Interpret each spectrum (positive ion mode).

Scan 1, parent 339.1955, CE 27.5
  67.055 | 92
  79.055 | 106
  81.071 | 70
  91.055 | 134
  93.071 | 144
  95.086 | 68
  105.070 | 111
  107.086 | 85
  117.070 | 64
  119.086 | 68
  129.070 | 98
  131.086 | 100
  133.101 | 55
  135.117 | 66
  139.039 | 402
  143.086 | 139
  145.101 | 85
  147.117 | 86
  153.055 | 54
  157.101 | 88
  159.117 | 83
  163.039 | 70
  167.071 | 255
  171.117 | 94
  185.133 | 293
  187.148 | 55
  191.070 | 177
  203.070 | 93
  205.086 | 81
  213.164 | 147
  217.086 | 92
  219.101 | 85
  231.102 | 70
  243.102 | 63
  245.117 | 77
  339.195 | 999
The ion is C22H27O3+.

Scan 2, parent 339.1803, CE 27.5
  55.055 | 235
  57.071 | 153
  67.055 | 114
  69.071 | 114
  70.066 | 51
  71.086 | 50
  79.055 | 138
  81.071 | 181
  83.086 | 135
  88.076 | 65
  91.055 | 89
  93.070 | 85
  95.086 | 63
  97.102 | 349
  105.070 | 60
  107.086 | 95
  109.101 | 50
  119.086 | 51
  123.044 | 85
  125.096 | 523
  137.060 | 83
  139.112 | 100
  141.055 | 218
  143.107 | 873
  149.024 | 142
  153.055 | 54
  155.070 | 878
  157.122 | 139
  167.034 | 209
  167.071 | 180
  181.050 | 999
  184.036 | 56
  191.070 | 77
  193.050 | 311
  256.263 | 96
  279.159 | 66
Peaks explained: 193.050 C10H9O4+, 181.050 C9H9O4+, 155.070 C8H11O3+, 143.107 C8H15O2+, 125.096 C8H13O+, 97.102 C7H13+. Likely formula C18H26O6 ([M+H]+, ion C18H27O6+). Likely class: Organooxygen compounds.

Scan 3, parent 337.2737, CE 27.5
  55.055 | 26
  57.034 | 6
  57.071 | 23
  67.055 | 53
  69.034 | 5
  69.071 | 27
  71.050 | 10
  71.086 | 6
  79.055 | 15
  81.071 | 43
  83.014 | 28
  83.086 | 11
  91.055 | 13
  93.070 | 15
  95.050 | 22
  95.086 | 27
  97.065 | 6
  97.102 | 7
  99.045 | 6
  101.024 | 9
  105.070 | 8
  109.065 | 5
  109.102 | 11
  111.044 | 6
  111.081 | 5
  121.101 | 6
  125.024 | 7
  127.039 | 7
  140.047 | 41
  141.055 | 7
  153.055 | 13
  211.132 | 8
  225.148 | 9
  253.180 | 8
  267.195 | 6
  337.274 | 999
Main product ions: 83.014 C4H3O2+, 81.071 C6H9+, 67.055 C5H7+. Likely formula C21H36O3 ([M+H]+, ion C21H37O3+).
Candidates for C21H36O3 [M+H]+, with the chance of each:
  4-hydroxy-5-methyl-6-pentadecylpyran-2-one, CCCCCCCCCCCCCCCc1oc(=O)cc(O)c1C: 0.16
  CCCCCCCCCCCCCCCc1cc(O)c(C)c(=O)o1 (in silico): 0.13
  something else: 0.71

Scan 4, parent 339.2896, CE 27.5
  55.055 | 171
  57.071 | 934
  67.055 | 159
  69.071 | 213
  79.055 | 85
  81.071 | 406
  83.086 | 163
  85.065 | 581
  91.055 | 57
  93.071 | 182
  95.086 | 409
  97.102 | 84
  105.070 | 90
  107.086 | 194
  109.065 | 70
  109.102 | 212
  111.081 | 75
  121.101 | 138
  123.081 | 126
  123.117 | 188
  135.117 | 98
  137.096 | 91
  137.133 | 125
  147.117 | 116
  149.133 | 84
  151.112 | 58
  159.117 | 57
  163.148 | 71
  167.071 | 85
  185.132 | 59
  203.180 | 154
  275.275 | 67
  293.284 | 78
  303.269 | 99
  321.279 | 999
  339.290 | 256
Fragments: 321.279 C21H37O2+, 57.071 C4H9+. Likely formula C21H38O3 ([M+H]+, ion C21H39O3+).

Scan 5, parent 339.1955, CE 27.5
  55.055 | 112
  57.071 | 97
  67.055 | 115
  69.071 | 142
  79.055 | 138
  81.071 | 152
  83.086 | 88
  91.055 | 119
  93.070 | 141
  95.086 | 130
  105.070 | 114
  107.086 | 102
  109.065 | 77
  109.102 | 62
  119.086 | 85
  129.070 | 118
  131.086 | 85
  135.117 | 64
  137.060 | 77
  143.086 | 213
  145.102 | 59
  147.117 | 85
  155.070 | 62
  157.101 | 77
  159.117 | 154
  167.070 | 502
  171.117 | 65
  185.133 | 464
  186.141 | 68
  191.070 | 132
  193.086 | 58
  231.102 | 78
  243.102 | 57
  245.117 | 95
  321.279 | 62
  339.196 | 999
Fragment formulas: 185.133 C14H17+, 167.070 C9H11O3+. The ion is C22H27O3+.

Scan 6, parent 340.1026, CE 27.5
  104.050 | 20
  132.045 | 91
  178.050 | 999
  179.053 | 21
Fragment formulas: 178.050 C9H8NO3+, 132.045 C8H6NO+. Likely formula C15H17NO8 ([M+H]+, ion C15H18NO8+).
Candidates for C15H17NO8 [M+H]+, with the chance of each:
  O=c1[nH]c2ccccc2c(O)c1OC1OC(CO)C(O)C(O)C1O (in silico): 0.06
  O=c1[nH]c2ccccc2c(OC2OC(CO)C(O)C(O)C2O)c1O: 0.05
  something else: 0.89

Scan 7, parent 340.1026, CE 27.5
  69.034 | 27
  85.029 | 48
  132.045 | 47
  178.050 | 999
Fragments: 178.050 C9H8NO3+, 132.045 C8H6NO+, 85.029 C4H5O2+. The ion is C15H18NO8+.

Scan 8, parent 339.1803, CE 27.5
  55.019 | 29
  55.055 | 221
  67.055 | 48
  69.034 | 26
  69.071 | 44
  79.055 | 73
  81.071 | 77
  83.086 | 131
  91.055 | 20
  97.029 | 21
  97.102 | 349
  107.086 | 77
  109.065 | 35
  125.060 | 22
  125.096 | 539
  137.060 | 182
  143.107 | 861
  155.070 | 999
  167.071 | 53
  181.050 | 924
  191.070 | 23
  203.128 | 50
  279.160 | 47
Likely formula C18H26O6 ([M+H]+, ion C18H27O6+).

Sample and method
Organism listed for the study: Syzygium hancei
Acquired on: Q Exactive
Project: Reference metabolome of Syzygium hancei, several tissues, redundant spectra removed
